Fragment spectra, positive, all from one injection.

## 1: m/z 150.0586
104.0530,1.00 = C4H10NS+ (CH2O2 lost)
56.0500,0.88 = C3H6N+ (C2H6O2S lost)
133.0321,0.75 = C5H9O2S+ (NH3 lost)
102.0551,0.29 = C4H8NO2+ (CH4S lost)
61.0111,0.29 = C2H5S+ (C3H7NO2 lost)
150.0586,0.12 = precursor
87.0264,0.10 = C4H7S+ (CH5NO2 lost)
74.0603,0.08 = C3H8NO+ (C2H4OS lost)
128.0195,0.05
105.0563,0.05
134.0355,0.04
74.0239,0.04 = C2H4NO2+ (C3H8S lost)
57.0533,0.03
84.0445,0.03 = C4H6NO+ (CH6OS lost)
85.0285,0.02 = C4H5O2+ (CH7NS lost)
100.0244,0.02
Interpretation: Level 2: Methionine | C5H11NO2S | [M+H]+ | C(=O)(O)C(N)CCSC. (Organic acids and derivatives / Carboxylic acids and derivatives). RT 19 s.

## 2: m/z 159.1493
86.0965,1.00 = C5H12N+ (piece *CCCCCN)
142.1229,0.51 = C8H16NO+ (NH3 lost)
159.1492,0.48 = precursor
86.0602,0.09 = C4H8NO+ (piece *CNC(=O)CC)
87.0998,0.06
103.1230,0.05 = C5H15N2+ (piece *NCCCCCN)
143.1262,0.05
69.0702,0.04 = C5H9+ (C3H10N2O lost)
57.0340,0.03 = C3H5O+
74.0603,0.03 = C3H8NO+ (C5H11N lost)
Interpretation: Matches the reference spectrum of C3:0 Cadaverine. Formula C8H18N2O, ion [M+H]+, structure CCC(=O)NCCCCCN. RT 19 s.

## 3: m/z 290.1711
159.0278,1.00 = C4H5N3O4+•
174.0390,0.87
72.0811,0.53 = C4H10N+
86.0965,0.43 = C5H12N+
173.1288,0.37 = C8H17N2O2+
157.1337,0.36 = C8H17N2O+
175.0020,0.36
143.1182,0.30 = C7H15N2O+
237.1600,0.30
84.0809,0.16 = C5H10N+
201.1239,0.15 = C9H17N2O3+ (C3H7NO2 lost)
74.0603,0.12 = C3H8NO+
99.0442,0.12 = C5H7O2+
70.0654,0.11 = C4H8N+
127.0505,0.10 = C5H7N2O2+
171.1131,0.09 = C8H15N2O2+
185.1290,0.09 = C9H17N2O2+
118.0864,0.08 = C5H12NO2+
128.1072,0.08 = C7H14NO+
84.0446,0.08 = C4H6NO+
129.1026,0.07 = C6H13N2O+
191.1031,0.07 = C7H15N2O4+ (C5H9NO lost)
130.0502,0.07 = C5H8NO3+
116.0708,0.07 = C5H10NO2+
130.0866,0.06 = C6H12NO2+
142.1231,0.06 = C8H16NO+
164.1074,0.06 = C10H14NO+
110.0716,0.05 = C5H8N3+
101.0711,0.05 = C4H9N2O+
175.0423,0.05
88.0395,0.05 = C3H6NO2+
81.0337,0.05 = C5H5O+
272.0989,0.04
102.0551,0.04 = C4H8NO2+
160.0313,0.04
177.0872,0.04 = C6H13N2O4+
Interpretation: Likely formula C12H23N3O5 ([M+H]+, ion C12H24N3O5+). RT 22 s.

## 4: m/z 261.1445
86.0965,1.00 = C5H12N+
85.0285,0.28 = C4H5O2+
136.0761,0.27 = C8H10NO+
148.0607,0.26 = C5H10NO4+
216.0327,0.25
261.1444,0.09 = precursor
130.0502,0.07 = C5H8NO3+
84.0809,0.06 = C5H10N+
145.0498,0.06
87.0999,0.05
84.0446,0.04 = C4H6NO+
130.0866,0.04 = C6H12NO2+
102.0551,0.04 = C4H8NO2+
60.0813,0.03
165.0548,0.03
72.0811,0.03 = C4H10N+
129.1026,0.03 = C6H13N2O+
119.0494,0.02
182.0816,0.02
69.0702,0.02 = C5H9+
Interpretation: Formula C11H20N2O5, ion [M+H]+. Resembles Leu-Glu (CC(C)CC(N)C(=O)NC(CCC(=O)O)C(=O)O) but not peak for peak; possibly an isomer. (Organic acids and derivatives > Carboxylic acids and derivatives). RT 22 s.

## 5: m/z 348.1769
187.1446,1.00 = C9H19N2O2+
86.0965,0.37 = C5H12N+
215.1393,0.20 = C10H19N2O3+
74.0603,0.17 = C3H8NO+
101.0711,0.15 = C4H9N2O+
173.1288,0.10 = C8H17N2O2+
129.1026,0.10 = C6H13N2O+
188.1480,0.10
191.1030,0.09 = C7H15N2O4+
72.0811,0.08 = C4H10N+
84.0809,0.08 = C5H10N+
84.0445,0.07 = C4H6NO+
142.1230,0.06 = C8H16NO+
70.0655,0.05 = C4H8N+
143.1183,0.05 = C7H15N2O+
201.1241,0.05 = C9H17N2O3+
112.0759,0.04 = C6H10NO+
106.0500,0.04 = C3H8NO3+
56.0500,0.04 = C3H6N+
229.1185,0.04
188.0381,0.04
130.0504,0.03
147.0768,0.03
217.0817,0.03
60.0448,0.03
197.1292,0.03
130.0867,0.03
123.0444,0.03
102.0551,0.03
148.0607,0.03
153.0189,0.03
110.0714,0.03
173.0923,0.02
329.1822,0.02
127.0394,0.02
235.0926,0.02
Interpretation: Likely formula C14H25N3O7 ([M+H]+, ion C14H26N3O7+). Class: Polypeptides. RT 27 s.

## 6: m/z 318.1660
86.0966,1.00 = C5H12N+
143.1183,0.33 = C7H15N2O+
72.0811,0.27 = C4H10N+
185.1653,0.22 = C10H21N2O+
157.1337,0.20 = C8H17N2O+
173.1288,0.19 = C8H17N2O2+
200.1400,0.18 = C9H18N3O2+
148.0608,0.16 = C5H10NO4+
173.0923,0.12 = C7H13N2O3+
102.0551,0.11 = C4H8NO2+
197.1289,0.10 = C10H17N2O2+
87.0999,0.08
118.0865,0.07 = C5H12NO2+
213.1601,0.07 = C11H21N2O2+
84.0445,0.07 = C4H6NO+
130.0503,0.07 = C5H8NO3+
201.0877,0.07 = C8H13N2O4+
155.0817,0.07 = C7H11N2O2+
70.0655,0.07 = C4H8N+
183.1134,0.06 = C9H15N2O2+
185.1290,0.06 = C9H17N2O2+
84.0809,0.06 = C5H10N+
171.1130,0.06 = C8H15N2O2+
155.1182,0.05 = C8H15N2O+
130.0867,0.05 = C6H12NO2+
201.1239,0.05 = C9H17N2O3+
75.0556,0.05 = C2H7N2O+
205.0822,0.04 = C7H13N2O5+
141.1026,0.04 = C7H13N2O+
201.1431,0.04
116.0708,0.04
120.0810,0.04
129.1023,0.04
144.1215,0.03
110.0715,0.03
186.1685,0.03
Interpretation: Likely formula C13H23N3O6 ([M+H]+, ion C13H24N3O6+). Class: Polypeptides. RT 29 s.

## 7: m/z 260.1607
242.1500,1.00 = C11H20N3O3+ (H2O lost)
86.0965,0.91 = C5H12N+
197.1290,0.70 = C10H17N2O2+ (CH5NO2 lost)
143.1182,0.41 = C7H15N2O+
243.1341,0.37 = C11H19N2O4+ (NH3 lost)
84.0445,0.36 = C4H6NO+
83.0605,0.36 = C4H7N2+
132.1023,0.25 = C6H14NO2+
196.1450,0.23 = C10H18N3O+ (CH2O2 + H2O lost)
129.0661,0.22 = C5H9N2O2+
243.1534,0.12
157.1337,0.10 = C8H17N2O+
171.1129,0.09 = C8H15N2O2+ (C3H7NO2 lost)
198.1324,0.08
101.0711,0.07 = C4H9N2O+
75.0555,0.06 = C2H7N2O+
244.1377,0.06
84.0809,0.05 = C5H10N+
87.0999,0.05
225.1236,0.04 = C11H17N2O3+ (H2O + NH3 lost)
69.0701,0.04
144.1215,0.03
185.1288,0.03
260.1605,0.03 = precursor
169.1337,0.03
148.0607,0.03
147.0767,0.03
130.0866,0.02
129.1025,0.02
198.1134,0.02
Interpretation: Likely formula C11H21N3O4 ([M+H]+, ion C11H22N3O4+). Class: Carboxylic acids and derivatives. RT 31 s.
Chance of each structure for C11H21N3O4 [M+H]+: Gln-Ile, CCC(C)C(NC(=O)C(N)CCC(N)=O)C(=O)O: 0.10; Gln-Leu, CC(C)CC(NC(=O)C(N)CCC(N)=O)C(=O)O: 0.06; none of these: 0.84

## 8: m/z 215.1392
116.0708,1.00 = C5H10NO2+ (piece *N1CCCC1C(=O)O)
72.0811,0.54 = C4H10N+ valine immonium
70.0655,0.11 = C4H8N+ pyrrolinium (proline/pyrrolidine immonium)
215.1391,0.10 = precursor
117.0741,0.06
55.0548,0.03 = C4H7+
73.0844,0.03
Interpretation: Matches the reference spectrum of Valylproline. Formula C10H18N2O3, ion [M+H]+, structure CC(C)C(N)C(=O)N1CCCC1C(=O)O. No standard was run, so an isomer is possible. Compound class: Carboxylic acids and derivatives. RT 33 s.

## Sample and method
Sample origin: Homo sapiens
Acquired on: Q Exactive
Preparation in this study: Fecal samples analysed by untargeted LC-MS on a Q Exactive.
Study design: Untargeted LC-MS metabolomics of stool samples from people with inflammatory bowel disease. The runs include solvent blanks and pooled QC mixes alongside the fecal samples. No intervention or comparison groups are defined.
Material: feces
Clinical group: inflammatory bowel disease
Project: IBD Stool Samples Metabolomics
Keywords: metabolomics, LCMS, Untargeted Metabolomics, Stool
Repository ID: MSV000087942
